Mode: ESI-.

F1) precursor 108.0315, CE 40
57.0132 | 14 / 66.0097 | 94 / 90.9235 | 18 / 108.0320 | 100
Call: C3H2N5-; most likely C3H3N5 as [M-H]-. No structure assigned. RT = 6.4 min

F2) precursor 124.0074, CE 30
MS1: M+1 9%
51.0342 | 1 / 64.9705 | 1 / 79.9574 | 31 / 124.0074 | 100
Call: C2H6NO3S-; most likely C2H7NO3S as [M-H]-. No structure assigned. RT = 5.6 min.
Chance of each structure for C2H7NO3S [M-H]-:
Taurine, NCCS(=O)(=O)O, p=0.32
methyl methylsulfamate, CNS(=O)(=O)OC, p=0.03
none of these, p=0.65

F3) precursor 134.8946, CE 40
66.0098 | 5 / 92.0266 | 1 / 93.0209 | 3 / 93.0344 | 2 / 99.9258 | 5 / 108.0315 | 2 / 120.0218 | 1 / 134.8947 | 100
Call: Not annotated. RT = 9.1 min

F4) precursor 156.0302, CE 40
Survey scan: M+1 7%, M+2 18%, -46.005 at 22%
58.0298 | 26 C2H4NO- loss of C4H2O3 / 59.0140 | 6 C2H3O2- loss of C4H3NO2 / 70.0298 | 100 C3H4NO- loss of C3H2O3 / 71.0141 | 4 / 84.0457 | 4 C4H6NO- loss of C2O3 / 96.9931 | 34 C4HO3- loss of C2H5NO / 112.0404 | 41 C5H6NO2- loss of CO2 / 112.0771 | 3 / 114.0202 | 3 C4H4NO3- loss of C2H2O / 156.0325 | 2
Call: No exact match. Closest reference: Alaremycin 2, CC(=O)NC(C)C(=O)CCC(=O)O ([M-H]- 186.0772), shifted by -30.0470 (-C2H6). That gives C6H7NO4 ([M-H]-). The formula is firmer than the structure. RT = 5.5 min

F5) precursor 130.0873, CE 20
58.0298 | 59 C2H4NO- loss of C4H8O / 88.0404 | 100 C3H6NO2- loss of C3H6 / 130.0870 | 9 C6H12NO2- (precursor)
Call: Ion formula C6H12NO2-; adduct and structure open. RT = 5.5 min

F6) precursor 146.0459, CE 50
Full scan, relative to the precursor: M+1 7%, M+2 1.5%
102.0561 | 100 C4H8NO2- loss of CO2 / 128.0355 | 43 C5H6NO3- loss of H2O / 146.0461 | 34 C5H8NO4- (precursor)
Call: C5H9NO4, seen as [M-H]-; assigned to glutamic acid, NC(CCC(=O)O)C(=O)O. RT = 5.4 min.
Chance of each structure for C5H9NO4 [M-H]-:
glutamic acid, NC(CCC(=O)O)C(=O)O, p=0.96
none of these, p=0.04

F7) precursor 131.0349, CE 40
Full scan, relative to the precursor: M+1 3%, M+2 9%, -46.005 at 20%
69.0346 | 13 C4H5O- loss of CH2O3 / 87.0452 | 100 C4H7O2- loss of CO2 / 113.0247 | 11 C5H5O3- loss of H2O / 131.0350 | 35 C5H7O4- (precursor)
Call: Ion formula C5H7O4-; adduct and structure open. RT = 5.6 min

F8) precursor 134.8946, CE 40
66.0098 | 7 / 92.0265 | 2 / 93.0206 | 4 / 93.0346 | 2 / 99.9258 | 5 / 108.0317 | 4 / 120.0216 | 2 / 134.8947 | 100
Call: Unknown. RT = 8.7 min

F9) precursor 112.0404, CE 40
58.0299 | 4 / 59.0139 | 6 C2H3O2- loss of C3H3N / 64.0578 | 3 / 68.0017 | 25 / 69.0095 | 4 / 70.0299 | 100 C3H4NO- loss of C2H2O
Call: C5H6NO2-; most likely C5H7NO2 as [M-H]-. No structure assigned. RT = 5.5 min.
Chance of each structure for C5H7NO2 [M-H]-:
N-(1-hydroxyethenyl)prop-2-enamide, C=CC(=O)NC(=C)O, p=0.35
Glutarimide, O=C1CCCC(=O)N1, p=0.14
none of these, p=0.51

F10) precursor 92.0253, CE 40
65.0150 | 30 C3HN2- loss of HCN / 66.0100 | 58 / 92.0256 | 100 C4H2N3- (precursor)
Call: C4H2N3-; most likely C4H3N3 as [M-H]-. No structure assigned. RT = 9.6 min

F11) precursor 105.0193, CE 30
68.0269 | 13 / 68.0314 | 13 / 75.0089 | 30 C2H3O3- loss of CH2O / 105.0197 | 100 C3H5O4- (precursor)
Call: Ion formula C3H5O4-; adduct and structure open. RT = 5.3 min

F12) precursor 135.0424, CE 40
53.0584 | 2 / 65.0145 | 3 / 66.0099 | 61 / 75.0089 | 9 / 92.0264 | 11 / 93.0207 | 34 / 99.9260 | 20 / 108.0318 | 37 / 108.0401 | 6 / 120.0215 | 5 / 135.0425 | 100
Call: C4H3N6-; most likely C4H4N6 as [M-H]-. No structure assigned. RT = 7.2 min

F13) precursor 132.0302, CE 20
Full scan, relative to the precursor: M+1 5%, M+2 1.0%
71.0139 | 6 C3H3O2- loss of CH3NO2 / 88.0405 | 70 C3H6NO2- loss of CO2 / 114.0197 | 6 C4H4NO3- loss of H2O / 115.0038 | 23 C4H3O4- loss of NH3 / 132.0304 | 100 C4H6NO4- (precursor)
Call: C4H7NO4, seen as [M-H]-; assigned to Aspartic acid, NC(CC(=O)O)C(=O)O. RT = 5.4 min.
Chance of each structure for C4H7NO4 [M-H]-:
Aspartic acid, NC(CC(=O)O)C(=O)O, p=0.97
none of these, p=0.03

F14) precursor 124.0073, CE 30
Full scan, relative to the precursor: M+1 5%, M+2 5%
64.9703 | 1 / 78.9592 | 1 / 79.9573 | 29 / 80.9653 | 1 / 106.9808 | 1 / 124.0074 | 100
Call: C2H7NO3S, seen as [M-H]-; assigned to Taurine, NCCS(=O)(=O)O. RT = 5.9 min.
Chance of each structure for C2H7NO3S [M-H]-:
Taurine, NCCS(=O)(=O)O, p=0.93
none of these, p=0.07

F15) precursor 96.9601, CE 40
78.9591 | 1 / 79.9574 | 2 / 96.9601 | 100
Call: Ion formula HO4S-; adduct and structure open. May be an in-source fragment. RT = 6.1 min

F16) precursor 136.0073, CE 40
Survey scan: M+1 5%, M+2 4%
79.9574 | 35 / 80.9652 | 100 HO3S- loss of C3H5N / 136.0074 | 46 C3H6NO3S- (precursor)
Call: C3H6NO3S-; most likely C3H7NO3S as [M-H]-. No structure assigned. RT = 5.6 min.
Chance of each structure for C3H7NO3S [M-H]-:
3-iminopropane-1-sulfonic acid, N=CCCS(=O)(=O)O, p=0.12
(ethenylamino)methanesulfonic acid, C=CNCS(=O)(=O)O, p=0.12
1-aminoprop-2-ene-1-sulfonic acid, C=CC(N)S(=O)(=O)O, p=0.06
none of these, p=0.70

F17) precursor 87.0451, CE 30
56.9983 | 17 C2HO2- loss of C2H6 / 59.0139 | 100 C2H3O2- loss of C2H4 / 72.9931 | 11 / 84.9935 | 19
Call: C4H7O2-; most likely C4H8O2 as [M-H]-. No structure assigned. RT = 4.8 min.
Chance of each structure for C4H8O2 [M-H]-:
butyrate, CCCC(=O)O, p=0.21
isobutanoate, CC(C)C(=O)O, p=0.11
Ethyl acetate, CCOC(C)=O, p=0.03
none of these, p=0.65

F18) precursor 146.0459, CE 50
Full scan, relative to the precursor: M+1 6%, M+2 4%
66.0099 | 7 / 102.0562 | 100 C4H8NO2- loss of CO2 / 128.0355 | 45 C5H6NO3- loss of H2O / 146.0462 | 37 C5H8NO4- (precursor)
Call: C5H9NO4, seen as [M-H]-; assigned to glutamic acid, NC(CCC(=O)O)C(=O)O. RT = 6.1 min.
Chance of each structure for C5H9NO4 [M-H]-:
glutamic acid, NC(CCC(=O)O)C(=O)O, p=0.96
none of these, p=0.04

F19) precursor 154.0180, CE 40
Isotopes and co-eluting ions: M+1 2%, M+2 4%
79.9574 | 16 / 80.9653 | 3 / 112.0518 | 3 / 124.0074 | 100 C2H6NO3S- loss of CH2O / 136.0074 | 2 / 154.0177 | 4 C3H8NO4S- (precursor)
Call: C3H8NO4S-; most likely C3H9NO4S as [M-H]-. No structure assigned. RT = 5.6 min.
Chance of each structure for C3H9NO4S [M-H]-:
2-(hydroxymethylamino)ethanesulfonic acid, O=S(=O)(O)CCNCO, p=0.18
none of these, p=0.82

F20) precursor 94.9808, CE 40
59.9673 | 2 / 62.0435 | 2 / 76.9701 | 15 CHO2S- loss of H2O / 79.9574 | 27 / 94.9809 | 100 CH3O3S- (precursor)
Call: CH3O3S-; most likely CH4O3S as [M-H]-. No structure assigned. RT = 5.9 min.
Chance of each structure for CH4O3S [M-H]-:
Methanesulfonic acid, CS(=O)(=O)O, p=0.30
C=S(=O)(O)O, p=0.07
none of these, p=0.63

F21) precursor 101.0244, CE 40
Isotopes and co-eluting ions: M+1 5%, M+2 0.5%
55.0155 | 1 / 55.0190 | 3 C3H3O- loss of CH2O2 / 57.0346 | 25 C3H5O- loss of CO2 / 73.0295 | 2 C3H5O2- loss of CO / 101.0244 | 100 C4H5O3- (precursor)
Call: Ion formula C4H5O3-; adduct and structure open. RT = 5.5 min

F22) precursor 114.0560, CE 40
70.0299 | 11 C3H4NO- loss of C2H4O / 71.0139 | 100 C3H3O2- loss of C2H5N / 72.0091 | 30 C2H2NO2- loss of C3H6 / 97.9320 | 5 / 114.0562 | 12 C5H8NO2- (precursor)
Call: C5H8NO2-; most likely C5H9NO2 as [M-H]-. No structure assigned. RT = 5.4 min.
Chance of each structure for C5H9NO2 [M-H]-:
4-methylazetidine-2-carboxylic acid, CC1CC(C(=O)O)N1, p=0.09
Allylglycine, C=CCC(N)C(=O)O, p=0.04
none of these, p=0.87

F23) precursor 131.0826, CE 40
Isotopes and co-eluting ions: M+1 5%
59.0140 | 1 C2H3O2- loss of C3H8N2 / 74.0246 | 1 C2H4NO2- loss of C3H7N / 83.0615 | 2 C4H7N2- loss of CH4O2 / 85.0770 | 2 C4H9N2- loss of CH2O2 / 87.0451 | 1 C4H7O2- loss of CH4N2 / 113.0355 | 1 / 113.0720 | 1 C5H9N2O- loss of H2O / 114.0194 | 1 / 131.0825 | 100 C5H11N2O2- (precursor)
Call: Ion formula C5H11N2O2-; adduct and structure open. RT = 4.9 min

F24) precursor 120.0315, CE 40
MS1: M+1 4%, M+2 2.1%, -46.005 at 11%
65.0145 | 72 C3HN2- loss of CHN3 / 93.0210 | 100 / 94.0177 | 53 / 94.0243 | 89
Call: Ion formula C4H2N5-; adduct and structure open. RT = 6.4 min

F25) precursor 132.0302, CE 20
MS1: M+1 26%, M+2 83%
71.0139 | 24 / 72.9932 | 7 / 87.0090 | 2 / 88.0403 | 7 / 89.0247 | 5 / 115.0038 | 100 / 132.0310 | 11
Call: No annotation. RT = 6.0 min

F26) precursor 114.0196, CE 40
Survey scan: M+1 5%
70.0299 | 9 C3H4NO- loss of CO2 / 71.0139 | 100 C3H3O2- loss of HNCO / 72.0092 | 29 C2H2NO2- loss of C2H2O / 114.0199 | 27 C4H4NO3- (precursor)
Call: C4H4NO3-; most likely C4H5NO3 as [M-H]-. No structure assigned. RT = 5.3 min.
Chance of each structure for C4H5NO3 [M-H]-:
4-oxoazetidine-2-carboxylic acid, O=C1CC(C(=O)O)N1, p=0.45
1H-pyrrole-2,3,5-triol, Oc1cc(O)c(O)[nH]1, p=0.07
none of these, p=0.48

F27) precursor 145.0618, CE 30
66.0098 | 15 / 68.9182 | 7 / 71.0140 | 17 C3H3O2- loss of C2H6N2O / 83.0500 | 8 / 85.9389 | 15 / 100.9260 | 15 / 100.9337 | 22 / 101.0608 | 10 / 101.9341 | 63 / 102.0561 | 100 C4H8NO2- loss of HNCO / 115.0040 | 10 / 117.0204 | 10 / 118.0161 | 8 / 126.9664 | 23 / 127.0516 | 15 C5H7N2O2- loss of H2O / 128.0354 | 63 C5H6NO3- loss of NH3 / 141.8786 | 8 / 145.0627 | 12 C5H9N2O3- (precursor)
Call: C5H9N2O3-; most likely C5H10N2O3 as [M-H]-. No structure assigned. RT = 5.4 min.
Chance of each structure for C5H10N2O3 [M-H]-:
Glutamine, NC(=O)CCC(N)C(=O)O, p=0.11
4-Ureido-butyric acid, NC(=O)NCCCC(=O)O, p=0.03
none of these, p=0.86

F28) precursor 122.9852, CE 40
62.9641 | 1 / 78.9591 | 27 O3P- loss of C2H4O / 122.9854 | 100 C2H4O4P- (precursor)
Call: C2H4O4P-; most likely C2H5O4P as [M-H]-. No structure assigned. RT = 6.0 min.
Chance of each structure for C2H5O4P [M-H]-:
1-hydroxyethenylphosphonic acid, C=C(O)P(=O)(O)O, p=0.18
phosphonoacetaldehyde, O=CCP(=O)(O)O, p=0.18
oxiran-2-ylphosphonic acid, O=P(O)(O)C1CO1, p=0.10
none of these, p=0.54

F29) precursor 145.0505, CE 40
66.0101 | 31 / 81.0345 | 16 C5H5O- loss of CH2O2 + H2O / 83.0502 | 100 C5H7O- loss of CH2O3 / 86.0506 | 7 / 100.9263 | 13 / 101.0609 | 93 C5H9O2- loss of CO2 / 127.0405 | 10 C6H7O3- loss of H2O / 145.0495 | 59 C6H9O4- (precursor)
Call: Ion formula C6H9O4-; adduct and structure open. RT = 5.5 min

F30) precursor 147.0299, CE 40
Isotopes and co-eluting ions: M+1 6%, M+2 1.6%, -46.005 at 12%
57.0346 | 15 C3H5O- loss of C2H2O4 / 59.0138 | 100 C2H3O2- loss of C3H4O3 / 66.0098 | 6 / 67.0189 | 3 / 71.0138 | 12 C3H3O2- loss of C2H4O3 / 72.9930 | 2 / 75.0087 | 15 C2H3O3- loss of C3H4O2 / 83.0139 | 4 / 85.0295 | 4 / 89.0244 | 6 C3H5O3- loss of C2H2O2 / 92.0130 | 6 / 99.0088 | 13 C4H3O3- loss of CH4O2 / 101.0243 | 4 C4H5O3- loss of CH2O2 / 111.0085 | 5 C5H3O3- loss of 2 H2O / 117.0193 | 2 / 119.0241 | 5 / 129.0195 | 11 C5H5O4- loss of H2O / 147.0301 | 16 C5H7O5- (precursor)
Call: Ion formula C5H7O5-; adduct and structure open. RT = 4.9 min

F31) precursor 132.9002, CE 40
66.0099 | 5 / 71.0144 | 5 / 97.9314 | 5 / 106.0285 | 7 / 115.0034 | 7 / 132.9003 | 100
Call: No annotation. RT = 9.2 min

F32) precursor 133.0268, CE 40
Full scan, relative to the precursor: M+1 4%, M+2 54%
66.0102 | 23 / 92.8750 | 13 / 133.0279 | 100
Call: Ion formula C4HN6-; adduct and structure open. May be an in-source fragment. RT = 9.6 min

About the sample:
Mass spectrometer: Thermo Orbitrap Exploris 120
Run type: pooled QC
Sample: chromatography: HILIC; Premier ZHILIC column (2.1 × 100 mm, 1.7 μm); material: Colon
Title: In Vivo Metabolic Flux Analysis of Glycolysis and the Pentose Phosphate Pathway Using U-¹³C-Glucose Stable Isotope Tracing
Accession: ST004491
